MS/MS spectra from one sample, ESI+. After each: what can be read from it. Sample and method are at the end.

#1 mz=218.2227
58.066 9 C3H8N+
86.097 100 C5H12N+
102.092 10 C5H12NO+
112.113 8 C7H14N+
132.126 4
133.134 5 C6H17N2O+ loss of C5H11N
157.170 26 C9H21N2+ loss of C2H7NO
218.223 12 C11H28N3O+ (precursor)
Interpretation: Likely formula C11H27N3O ([M+H]+, ion C11H28N3O+). Estimated probability 0.91. RT 512 s.

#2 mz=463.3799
69.071 21 C5H9+
71.087 17 C5H11+
81.071 22 C6H9+
83.087 11 C6H11+
85.102 12 C6H13+
93.071 11 C7H9+
95.086 37 C7H11+
97.102 14 C7H13+
105.071 13 C8H9+
107.086 21 C8H11+
109.102 16 C8H13+
119.086 11 C9H11+
121.102 13 C9H13+
123.118 15 C9H15+
133.102 19 C10H13+
135.117 14 C10H15+
145.102 29 C11H13+
147.117 21 C11H15+
159.118 28 C12H15+
161.133 16 C12H17+
187.149 11 C14H19+
199.149 10 C15H19+
241.195 14
381.354 46
399.364 41 C28H47O+ loss of CH2O2 + H2O
409.349 40 C29H45O+ loss of 3 H2O
427.359 100 C29H47O2+ loss of 2 H2O
445.370 26 C29H49O3+ loss of H2O
Interpretation: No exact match. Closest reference: cholestan-6-oxo-3,5-diol (LMST01010126), CC(C)CCCC(C)C1CCC2C3CC(=O)C4(O)CC(O)CCC4(C)C3CCC12C ([M+H]+ 419.3520), shifted by +44.0262 (+C2H4O). Formula C29H50O4, [M+H]+. The scaffold is a hypothesis. RT 413 s.

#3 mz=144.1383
58.066 5 C3H8N+ loss of C5H10O
62.930 2
72.082 31 C4H10N+ loss of C4H8O
73.085 1
74.097 6 C4H12N+ loss of C4H6O
86.097 4 C5H12N+ loss of C3H6O
98.097 9 C6H12N+ loss of C2H6O
100.113 20 C6H14N+ loss of C2H4O
101.116 7
116.107 2 C6H14NO+ loss of C2H4
121.966 10
126.128 1 C8H16N+ loss of H2O
144.138 100 C8H18NO+ (precursor)
Interpretation: Likely formula C8H17NO ([M+H]+, ion C8H18NO+). Estimated probability 0.90. RT 508 s.
Structure candidates for C8H17NO [M+H]+, most likely first: 3-(diethylamino)butan-2-one, CCN(CC)C(C)C(C)=O: 26%; other: 74%

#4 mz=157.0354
53.940 5
61.012 7 C2H5S+ loss of C2H8O2S
79.022 100 C2H7OS+ loss of C2H6OS
126.956 4
Interpretation: The ion is C4H13O2S2+. Estimated probability 0.99. RT 537 s.

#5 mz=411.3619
57.071 6 C4H9+
69.071 10 C5H9+
71.086 7 C5H11+
81.071 17 C6H9+
83.050 2 C5H7O+
83.086 11 C6H11+
85.102 4 C6H13+
93.070 7 C7H9+
95.086 13 C7H11+
97.065 9 C6H9O+
97.102 2 C7H13+
107.086 5 C8H11+
109.065 5 C7H9O+
109.102 5 C8H13+
111.117 2 C8H15+
131.086 2 C10H11+
135.117 6 C10H15+
145.102 2 C11H13+
149.096 3 C10H13O+
149.133 2 C11H17+
157.102 2 C12H13+
159.116 2
161.096 4 C11H13O+
163.149 6 C12H19+
175.112 7 C12H15O+
177.163 2
275.273 6 C20H35+
411.362 100 C29H47O+ (precursor)
Interpretation: The ion is C29H47O+. Estimated probability 1.00. RT 473 s.
Structure candidates for C29H46O [M+H]+, most likely first: CCC(CCC(C)C1CCC2C3CC=C4CC(=O)C=CC4(C)C3CCC12C)C(C)C: 15%; Stigmasta-3,5-dien-7-one, CCC(CCC(C)C1CCC2C3C(=O)C=C4C=CCCC4(C)C3CCC12C)C(C)C: 11%; other: 74%

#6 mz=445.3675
57.071 18
69.071 26 C5H9+
71.087 18 C5H11+
81.071 28 C6H9+
83.086 18 C6H11+
85.102 14
93.071 13 C7H9+
95.086 31 C7H11+
97.102 14 C7H13+
105.070 13 C8H9+
107.086 15 C8H11+
109.102 26 C8H13+
119.086 15 C9H11+
121.102 14 C9H13+
123.117 14 C9H15+
131.086 14 C10H11+
133.102 22 C10H13+
135.117 13 C10H15+
145.101 25 C11H13+
147.117 22 C11H15+
159.117 28 C12H15+
161.133 22 C12H17+
167.071 11
381.353 48
399.363 58
409.346 25
427.358 100 C29H47O2+ loss of H2O
445.373 41 C29H49O3+ (precursor)
Interpretation: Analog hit: a known compound | CC(C)CCCC(C)C1CCC2C3CC4OC45CC(O)CCC5(C)C3CCC12C | [M+H]+ | delta +42.0106 | +C2H2O. Likely C29H48O3, observed as [M+H]+. The formula is firmer than the structure. Co-elutes with scan 2, which gives this ion as a fragment: possibly formed in the source. RT 415 s.

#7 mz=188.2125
58.066 16 C3H8N+
72.082 10 C4H10N+
86.097 100 C5H12N+
98.097 11 C6H12N+ loss of C4H14N2
137.012 6
143.154 22 C8H19N2+ loss of C2H7N
165.007 8
188.212 39 C10H26N3+ (precursor)
Interpretation: The ion is C10H26N3+. Likely class: Organonitrogen compounds. Estimated probability 1.00. RT 512 s.

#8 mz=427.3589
57.071 14 C4H9+
69.071 26 C5H9+
71.087 16 C5H11+
81.071 23 C6H9+
83.087 9 C6H11+
93.071 11 C7H9+
95.087 33 C7H11+
97.102 11 C7H13+
105.071 11 C8H9+
107.087 20 C8H11+
109.102 23 C8H13+
119.086 14 C9H11+
121.102 18 C9H13+
123.118 18 C9H15+
133.102 15 C10H13+
135.117 10 C10H15+
145.102 32 C11H13+
147.117 31 C11H15+
159.117 25 C12H15+
161.133 14 C12H17+
173.133 12 C13H17+
187.148 9 C14H19+
199.149 10 C15H19+
241.196 14 C18H25+
381.354 46 C28H45+ loss of CH2O2
399.364 11 C28H47O+ loss of CO
409.349 33 C29H45O+ loss of H2O
427.359 100 C29H47O2+ (precursor)
Interpretation: The ion is C29H47O2+. Estimated probability 0.99. Co-elutes with scan 2, which gives this ion as a fragment: possibly formed in the source. RT 413 s.

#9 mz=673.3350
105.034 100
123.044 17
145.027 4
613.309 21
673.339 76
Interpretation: No confident match or formula. RT 426 s.

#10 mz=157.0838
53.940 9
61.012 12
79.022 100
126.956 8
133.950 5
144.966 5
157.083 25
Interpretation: Unassigned. RT 529 s.

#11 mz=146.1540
55.055 7 C4H7+ loss of C4H13NO
62.930 16
72.082 3 C4H10N+ loss of C4H10O
73.066 15 C4H9O+ loss of C4H11N
74.097 39 C4H12N+ loss of C4H8O
86.097 3 C5H12N+ loss of C3H8O
121.966 28
122.970 22
123.965 3
128.144 24 C8H18N+ loss of H2O
146.154 100 C8H20NO+ (precursor)
Interpretation: Likely formula C8H19NO ([M+H]+, ion C8H20NO+). Likely class: Organonitrogen compounds. Estimated probability 0.99. RT 507 s.

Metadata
Species: Croton meridionalis
Mass spectrometer: Q Exactive
This injection: method: Q Exactive, reverse phase C18, ESI positive; material: leaves; extract: ethyl acetate (100%)
Title: sdiv ecometabolomics toydataset
Tags: ecometabolomics
MassIVE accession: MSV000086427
